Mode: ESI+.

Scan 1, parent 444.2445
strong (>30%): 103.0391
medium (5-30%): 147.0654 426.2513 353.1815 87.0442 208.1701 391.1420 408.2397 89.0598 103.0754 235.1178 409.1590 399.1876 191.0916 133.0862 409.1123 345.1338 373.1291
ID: Ion C18H38NO11+, likely [M+NH4]+ of C18H34O11; structure open. Likely class: Carboxylic acids and derivatives. Retention 225 s.
Fragment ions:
  87.0442: C4H7O2+
  89.0598: C4H9O2+
  103.0391: C4H7O3+
  103.0754: C5H11O2+
  133.0862: C6H13O3+
  147.0654: C6H11O4+
  191.0916: C8H15O5+
  208.1701: C13H22NO+
  235.1178: C10H19O6+
  353.1815: C15H29O9+ (loss of C3H9NO2)
  399.1876: C16H31O11+ (loss of C2H7N)

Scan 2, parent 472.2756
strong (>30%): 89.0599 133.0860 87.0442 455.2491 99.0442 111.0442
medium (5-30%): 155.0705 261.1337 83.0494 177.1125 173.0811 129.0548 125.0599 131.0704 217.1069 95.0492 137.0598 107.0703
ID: Ion C20H42NO11+, likely [M+NH4]+ of C20H38O11; structure open. Retention 226 s.
Chance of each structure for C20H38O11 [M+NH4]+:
  OCCOCCOCCOCCOC1COC2C(OCCOCCOCCO)COC12 (in silico), p=12%
  OCCOCCOCCOCCOC=COC=COCCOCCOCCOCCO (in silico), p=3%
  none of these, p=85%
Fragment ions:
  83.0494: C5H7O+
  87.0442: C4H7O2+
  89.0599: C4H9O2+
  95.0492: C6H7O+
  99.0442: C5H7O2+
  107.0703: C4H11O3+
  111.0442: C6H7O2+
  125.0599: C7H9O2+
  129.0548: C6H9O3+
  131.0704: C6H11O3+
  133.0860: C6H13O3+
  137.0598: C8H9O2+
  155.0705: C8H11O3+
  173.0811: C8H13O4+
  177.1125: C8H17O4+
  217.1069: C10H17O5+
  455.2491: C20H39O11+ (loss of NH3)

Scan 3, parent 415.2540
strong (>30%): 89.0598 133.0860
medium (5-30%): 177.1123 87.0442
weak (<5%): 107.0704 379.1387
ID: Level 3: C18H38O10 | [M+H]+ | Nonaethylene glycol or isomer | OCCOCCOCCOCCOCCOCCOCCOCCOCCO. (Organic oxygen compounds / Organooxygen compounds). Retention 236 s.
Fragment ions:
  87.0442: C4H7O2+
  89.0598: C4H9O2+
  107.0704: C4H11O3+
  133.0860: C6H13O3+
  177.1123: C8H17O4+

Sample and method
Source given for the study: environmental samples
Instrument: Q Exactive
Sample: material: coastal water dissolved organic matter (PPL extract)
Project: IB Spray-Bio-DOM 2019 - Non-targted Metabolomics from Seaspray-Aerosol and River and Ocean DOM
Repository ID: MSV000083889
